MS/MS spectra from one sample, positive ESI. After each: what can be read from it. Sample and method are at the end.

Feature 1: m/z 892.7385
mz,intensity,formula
67.0551,14,C5H7+
69.0708,8,C5H9+
79.0552,8,C6H7+
81.0706,18,C6H9+
91.0543,8,C7H7+
93.0705,9,C7H9+
95.0860,16,C7H11+
105.0707,8,C8H9+
107.0862,7,C8H11+
109.1018,7,C8H13+
119.0860,10,C9H11+
121.1020,8,C9H13+
133.1020,7,C10H13+
184.0735,10,
547.4724,12,C35H63O4+
571.4709,10,
875.7511,7,
892.7401,100,C57H98NO6+ (precursor)
Lipid: TG 54:8 (C57H94O6, [M+NH4]+). tR 22.0 min.

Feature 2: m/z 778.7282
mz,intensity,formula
55.0552,21,C4H7+
57.0708,34,C4H9+
67.0551,26,C5H7+
69.0707,52,C5H9+
71.0862,24,C5H11+
81.0706,48,C6H9+
83.0863,55,C6H11+
85.1018,16,C6H13+
95.0862,59,C7H11+
97.1017,58,C7H13+
109.1017,32,C8H13+
111.1173,17,C8H15+
367.3208,68,C23H43O3+
395.3524,100,C25H47O3+
423.3838,95,C27H51O3+
451.4150,60,C29H55O3+
743.6915,83,C49H91O4+ (H2O + NH3 lost)
761.7036,23,C49H93O5+ (NH3 lost)
Likely formula C49H92O5 ([M+NH4]+, ion C49H96NO5+). Likely class: Glycerolipids. Confidence 0.97. tR 22.3 min.

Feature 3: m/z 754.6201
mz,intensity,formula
57.0708,9,C4H9+
67.0551,5,C5H7+
69.0707,6,C5H9+
71.0864,9,C5H11+
81.0706,8,C6H9+
83.0862,7,C6H11+
85.1017,5,C6H13+
95.0860,11,C7H11+
97.1018,6,C7H13+
109.1015,7,C8H13+
252.2688,21,C17H34N+
264.2687,100,C18H34N+
282.2791,7,C18H36NO+
342.3083,4,
481.4257,4,
574.5565,6,C38H72NO2+
719.6823,12,
754.6147,70,C44H84NO8+ (precursor)
Lipid: HexCer 18:1;O2/20:1 (C44H83NO8, [M+H]+). Double-bond positions are not determined. tR 22.3 min.

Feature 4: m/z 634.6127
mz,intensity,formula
56.0499,4,
57.0707,4,
67.0551,3,
69.0707,3,
81.0705,4,C6H9+
82.0653,3,
83.0857,3,
95.0858,5,C7H11+
97.1018,3,
121.1009,3,
252.2688,24,C17H34N+
264.2687,94,C18H34N+
282.2789,10,
616.6033,8,C41H78NO2+ (H2O lost)
634.6130,100,C41H80NO3+ (precursor)
ceramide; Cer 18:1;O2/23:1; C41H79NO3; [M+H]+. tR 22.4 min.

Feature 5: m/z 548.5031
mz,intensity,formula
57.0709,7,C4H9+
71.0864,5,C5H11+
85.1017,5,C6H13+
95.0860,3,
107.0495,100,C7H7O+
149.0597,44,C9H9O2+
163.1116,11,C11H15O+
167.0702,5,C9H11O3+
205.1227,3,
219.1735,3,
252.2688,6,C17H34N+
264.2684,49,
282.2789,7,
292.3001,4,C20H38N+
419.3520,23,C27H47O3+
475.4147,77,C31H55O3+ (C4H11N lost)
530.5291,4,
531.4756,5,
Fragments are those of a ceramide. Mass fits Cer 18:1;O2/17:2, C35H65NO3, as [M+H]+. tR 22.1 min.

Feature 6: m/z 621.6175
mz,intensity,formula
57.0344,11,C3H5O+
57.0708,33,C4H9+
67.0551,1,
71.0863,29,C5H11+
81.0704,2,C6H9+
83.0862,2,C6H11+
85.1018,18,C6H13+
95.0860,3,C7H11+
97.1016,1,C7H13+
109.1019,1,
252.2691,1,
264.2686,4,
265.2710,3,
621.6171,100,C41H81O3+ (precursor)
Ion formula C41H81O3+; adduct and structure open. Another ion of the same compound would help confirm this. Confidence 0.94. tR 22.0 min.

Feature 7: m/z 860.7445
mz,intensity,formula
86.0970,11,C5H12N+
124.9999,5,C2H6O4P+
184.0734,100,
860.7464,38,C50H103NO7P+ (precursor)
ether phosphatidylcholine; PC O-42:0; C50H102NO7P; [M+H]+. Sum composition; the individual chains are not resolved. tR 22.1 min.

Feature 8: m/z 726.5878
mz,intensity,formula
67.0551,14,C5H7+
69.0707,36,C5H9+
81.0705,30,C6H9+
83.0862,30,C6H11+
91.0580,10,
95.0862,32,C7H11+
97.1018,17,C7H13+
107.0857,12,C8H11+
109.1019,12,C8H13+
121.1016,12,C9H13+
252.2683,12,
264.2692,100,C18H34N+
265.2718,45,
266.2758,13,
339.2902,83,C21H39O3+
390.2769,55,C24H38O4+•
587.5364,15,
710.5820,35,
Lipid: HexCer 18:1;O2/18:1 (C42H79NO8, [M+H]+). Double-bond positions are not determined. tR 22.3 min.

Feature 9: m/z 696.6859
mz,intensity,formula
57.0344,11,C3H5O+
57.0708,44,C4H9+
60.0816,24,
67.0550,21,C5H7+
69.0706,12,C5H9+
71.0864,46,C5H11+
81.0708,21,C6H9+
83.0863,23,C6H11+
85.1020,28,C6H13+
95.0860,27,C7H11+
97.1019,23,C7H13+
109.1020,11,C8H13+
313.2756,50,C19H37O3+
397.3645,8,
409.3690,39,
411.3811,23,
661.6495,100,C44H85O3+ (H2O + NH3 lost)
679.6606,42,C44H87O4+ (NH3 lost)
Best ion formula, uncertain: C44H90NO4+. Confidence 0.81. tR 22.2 min.

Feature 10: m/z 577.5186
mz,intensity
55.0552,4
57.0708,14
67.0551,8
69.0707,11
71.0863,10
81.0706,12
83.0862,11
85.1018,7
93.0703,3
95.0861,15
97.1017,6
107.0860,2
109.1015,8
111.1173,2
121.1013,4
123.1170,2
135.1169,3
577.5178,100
Unknown. tR 22.1 min.

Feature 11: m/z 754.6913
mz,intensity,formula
57.0708,46,C4H9+
67.0551,18,C5H7+
69.0707,17,C5H9+
71.0862,42,C5H11+
81.0706,43,C6H9+
83.0864,19,C6H11+
85.1019,24,C6H13+
95.0861,71,C7H11+
97.1017,21,C7H13+
109.1016,37,C8H13+
123.1172,17,C9H15+
264.2688,13,C18H34N+
481.4253,45,C30H57O4+
495.4403,32,
509.4563,50,C32H61O4+
523.4748,22,C33H63O4+
537.4862,15,
754.6973,100,C46H92NO6+ (precursor)
Level 3: TG 43:0 | C46H88O6 | [M+NH4]+. tR 22.2 min.

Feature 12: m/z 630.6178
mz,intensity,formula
81.0707,3,
95.0862,4,C7H11+
252.2687,11,C17H34N+
264.2686,100,C18H34N+
282.2792,14,C18H36NO+
612.6082,4,
630.6197,97,C42H80NO2+ (precursor)
Head-group and chain ions give ceramide: Cer 18:1;O2/24:1, C42H81NO3, [M+H-H2O]+. tR 22.4 min.

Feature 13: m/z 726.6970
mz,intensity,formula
57.0708,50,C4H9+
67.0552,13,C5H7+
71.0863,50,C5H11+
81.0706,23,C6H9+
83.0861,17,C6H11+
85.1018,29,C6H13+
95.0860,29,C7H11+
97.1017,17,C7H13+
109.1014,18,C8H13+
252.2690,15,C17H34N+
264.2686,82,C18H34N+
313.2735,25,
341.3049,76,
369.3359,19,
397.3683,19,C25H49O3+
425.3989,80,C27H53O3+
453.4302,18,C29H57O3+
691.6600,100,C45H87O4+ (H2O + NH3 lost)
Ion formula C45H92NO5+; adduct and structure open. Likely class: Glycerolipids. Confidence 1.00. tR 22.3 min.

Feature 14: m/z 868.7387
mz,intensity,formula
67.0550,14,C5H7+
69.0707,8,C5H9+
71.0863,23,C5H11+
79.0549,7,C6H7+
81.0706,19,C6H9+
83.0862,9,C6H11+
85.1018,15,C6H13+
91.0548,8,C7H7+
93.0704,7,C7H9+
95.0861,28,C7H11+
97.1017,6,C7H13+
109.1016,15,C8H13+
119.0858,5,C9H11+
123.1170,6,C9H15+
131.0857,7,C10H11+
311.2369,6,C22H31O+
523.4725,35,C33H63O4+
868.7393,100,C55H98NO6+ (precursor)
triacylglycerol; TG 52:6; C55H94O6; [M+NH4]+. Only the total of carbons and double bonds is known. tR 22.3 min.

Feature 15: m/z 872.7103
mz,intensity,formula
81.0706,3,
86.0970,13,C5H12N+
95.0862,3,
125.0000,6,C2H6O4P+
184.0734,100,
687.6284,3,
872.7148,45,C50H99NO8P+ (precursor)
phosphatidylcholine; PC 42:1; C50H98NO8P; [M+H]+. tR 22.5 min.

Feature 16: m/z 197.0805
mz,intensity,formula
113.8483,7,
151.0765,14,C9H11O2+ (CH2O2 lost)
154.0627,16,C8H10O3+•
169.0869,18,C9H13O3+ (CO lost)
184.9633,6,
197.0807,100,C10H13O4+ (precursor)
Ion formula C10H13O4+; adduct and structure open. Possibly formed in the source. Confidence 1.00. tR 22.1 min.

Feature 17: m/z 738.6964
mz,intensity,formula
57.0703,27,C4H9+
67.0551,12,C5H7+
69.0707,18,C5H9+
71.0863,21,C5H11+
81.0706,20,C6H9+
83.0862,20,C6H11+
85.1018,16,C6H13+
95.0861,27,C7H11+
97.1017,17,C7H13+
109.1016,16,C8H13+
121.1014,9,C9H13+
135.1168,9,C10H15+
339.2893,100,C21H39O3+
367.3206,10,C23H43O3+
411.3830,8,
439.4146,83,C28H55O3+
703.6603,63,C46H87O4+ (H2O + NH3 lost)
738.6992,10,C46H92NO5+ (precursor)
Head-group and chain ions give diacylglycerol: DG 18:1_25:0, C46H88O5, [M+NH4]+. tR 22.2 min.

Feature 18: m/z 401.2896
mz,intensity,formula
57.0708,30,C4H9+
69.0707,11,C5H9+
70.9483,34,
71.0863,43,C5H11+
81.0705,24,C6H9+
83.0862,19,C6H11+
85.0290,19,C4H5O2+
85.1017,23,C6H13+
95.0862,35,C7H11+
97.0290,18,C5H5O2+
97.1018,14,C7H13+
109.1019,17,C8H13+
123.1176,10,C9H15+
127.0395,18,C6H7O3+
145.0499,12,C6H9O4+
239.2370,100,C16H31O+
383.2794,30,C22H39O5+ (H2O lost)
401.2902,63,C22H41O6+ (precursor)
Ion formula C22H41O6+; adduct and structure open. Confidence 1.00. tR 22.2 min.

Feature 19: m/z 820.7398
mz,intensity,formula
57.0707,19,C4H9+
67.0550,19,C5H7+
69.0707,24,C5H9+
71.0863,17,C5H11+
81.0705,31,C6H9+
83.0862,26,C6H11+
85.1018,12,C6H13+
95.0860,35,C7H11+
97.1016,20,C7H13+
109.1015,19,C8H13+
121.1014,19,C9H13+
123.1171,11,C9H15+
135.1169,13,C10H15+
521.4562,19,
547.4725,20,C35H63O4+
549.4877,47,C35H65O4+
575.5034,10,C37H67O4+
820.7392,100,C51H98NO6+ (precursor)
triacylglycerol; TG 48:2; C51H94O6; [M+NH4]+. Sum composition; the individual chains are not resolved. tR 22.5 min.

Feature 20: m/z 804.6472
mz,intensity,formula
57.0707,3,
67.0549,5,C5H7+
81.0706,6,C6H9+
86.0971,11,C5H12N+
95.0862,6,C7H11+
125.0000,7,C2H6O4P+
184.0733,100,
619.5668,7,C40H75O4+
689.6417,12,
786.7606,6,
PC 37:0, C45H90NO8P, [M+H]+; phosphatidylcholine by its class-specific fragments. tR 22.1 min.

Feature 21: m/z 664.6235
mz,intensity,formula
56.0504,4,
57.0708,3,
67.0551,3,
81.0704,3,
95.0861,5,C7H11+
252.2685,22,
264.2686,100,C18H34N+
282.2787,11,
383.1422,4,
384.1440,4,
439.2037,5,
440.2065,11,
495.2656,6,
496.2697,14,
608.3936,3,
628.6042,6,C42H78NO2+ (2 H2O lost)
646.6136,87,C42H80NO3+ (H2O lost)
Likely formula C42H81NO4 ([M+H]+, ion C42H82NO4+). Confidence 0.93. tR 22.2 min.

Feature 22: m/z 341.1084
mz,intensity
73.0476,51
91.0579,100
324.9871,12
Unknown. tR 22.2 min.

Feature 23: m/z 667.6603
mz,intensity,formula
57.0344,13,C3H5O+
57.0708,44,C4H9+
67.0552,4,C5H7+
69.0707,6,C5H9+
71.0863,39,C5H11+
75.0449,7,C3H7O2+
81.0705,8,C6H9+
83.0863,6,C6H11+
85.1018,27,C6H13+
95.0860,14,C7H11+
97.1018,6,C7H13+
109.1016,7,C8H13+
313.2736,41,
369.3370,17,C23H45O3+
397.3678,39,C25H49O3+
425.3989,13,C27H53O3+
649.6495,100,C43H85O3+ (H2O lost)
667.6522,11,
Ion formula C43H87O4+; adduct and structure open. Likely class: Glycerolipids. Confidence 0.99. tR 22.4 min.

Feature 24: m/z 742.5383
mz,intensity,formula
57.0709,12,C4H9+
67.0552,9,C5H7+
71.0865,9,C5H11+
91.0582,9,
95.0861,13,C7H11+
105.0702,8,C8H9+
109.1017,12,C8H13+
184.0737,11,
287.2380,15,C20H31O+
341.3062,12,C21H41O3+
374.4013,8,
456.3518,8,
491.4882,8,
627.5354,100,
699.7235,8,
720.0740,8,
723.8623,10,
725.5063,10,
Ion formula C41H77NO8P+; adduct and structure open. Likely class: Glycerophospholipids. Confidence 0.98. tR 22.4 min.

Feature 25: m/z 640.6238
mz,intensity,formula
57.0708,4,C4H9+
60.0453,13,C2H6NO+
67.0551,5,C5H7+
69.0707,5,C5H9+
71.0357,4,
81.0706,9,C6H9+
83.0862,6,C6H11+
95.0861,10,C7H11+
97.1016,5,C7H13+
109.1016,5,C8H13+
111.1169,3,C8H15+
254.2841,5,
266.2843,25,C18H36N+
284.2947,25,C18H38NO+
604.6056,4,C40H78NO2+ (2 H2O lost)
605.5508,4,
622.6130,17,
640.6243,100,C40H82NO4+ (precursor)
Likely formula C40H81NO4 ([M+H]+, ion C40H82NO4+). Likely class: Sphingolipids. Confidence 0.98. tR 22.4 min.

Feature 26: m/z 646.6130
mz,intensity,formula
56.0504,4,
67.0551,3,
81.0706,4,C6H9+
95.0860,5,C7H11+
252.2685,23,C17H34N+
264.2686,100,C18H34N+
282.2790,11,
628.6026,8,C42H78NO2+ (H2O lost)
646.6136,94,C42H80NO3+ (precursor)
Lipid: Cer 18:1;O2/24:2 (C42H79NO3, [M+H]+). Co-elutes with scan 21, which gives this ion as a fragment: possibly formed in the source. tR 22.2 min.

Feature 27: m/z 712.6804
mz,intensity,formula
57.0708,55,C4H9+
67.0550,11,C5H7+
71.0863,48,C5H11+
81.0705,23,C6H9+
83.0862,17,C6H11+
85.1019,31,C6H13+
91.0578,8,
95.0861,33,C7H11+
97.1018,18,C7H13+
109.1016,24,C8H13+
123.1171,11,C9H15+
313.2737,68,
341.3048,73,
383.3518,9,
411.3833,74,C26H51O3+
439.4150,58,C28H55O3+
677.6447,100,C44H85O4+ (H2O + NH3 lost)
712.6749,9,
Level 3: DG 41:0 | C44H86O5 | [M+NH4]+. tR 22.2 min.

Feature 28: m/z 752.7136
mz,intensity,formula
57.0708,49,C4H9+
67.0551,18,C5H7+
69.0707,31,C5H9+
71.0864,37,C5H11+
81.0706,32,C6H9+
83.0862,33,C6H11+
85.1018,25,C6H13+
95.0861,48,C7H11+
97.1017,34,C7H13+
109.1016,28,C8H13+
341.3050,86,C21H41O3+
367.3215,17,C23H43O3+
369.3364,50,C23H45O3+
423.3835,39,C27H51O3+
425.3998,16,C27H53O3+
451.4148,74,C29H55O3+
717.6762,100,C47H89O4+ (H2O + NH3 lost)
735.6877,16,C47H91O5+ (NH3 lost)
Level 3: DG 44:1 | C47H90O5 | [M+NH4]+. tR 22.3 min.

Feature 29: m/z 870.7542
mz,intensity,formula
67.0550,14,C5H7+
69.0706,10,C5H9+
71.0863,12,C5H11+
81.0705,21,C6H9+
83.0862,12,C6H11+
91.0547,13,C7H7+
93.0704,9,C7H9+
95.0860,22,C7H11+
105.0702,9,C8H9+
109.1015,11,C8H13+
119.0858,11,C9H11+
121.1014,11,C9H13+
133.1013,10,C10H13+
184.0733,28,
203.1795,9,C15H23+
287.2369,10,
549.4878,32,C35H65O4+
870.7556,100,C55H100NO6+ (precursor)
Formula only (level 4): ion C55H100NO6+; adduct uncertain. tR 22.5 min.

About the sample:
Sample origin: Mus musculus
Acquired on: Q Exactive
Preparation in this study: Mouse whole brain chloroform lipid extract diluted 3x; reverse phase LC, Q Exactive, positive electrospray, MS/MS with inclusion list at several collision energies.
Study design: LC-MS/MS data from mouse whole brain lipid extracts and lipid standard mixes were acquired to support FDR-controlled metabolite annotation for imaging mass spectrometry. The runs differ mainly in collision energy and sample type (brain extract vs standard mix).
Extract: chloroform lipid extract, 3x diluted
Material: whole brain
Method: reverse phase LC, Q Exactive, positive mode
Genotype: wild type
Dataset: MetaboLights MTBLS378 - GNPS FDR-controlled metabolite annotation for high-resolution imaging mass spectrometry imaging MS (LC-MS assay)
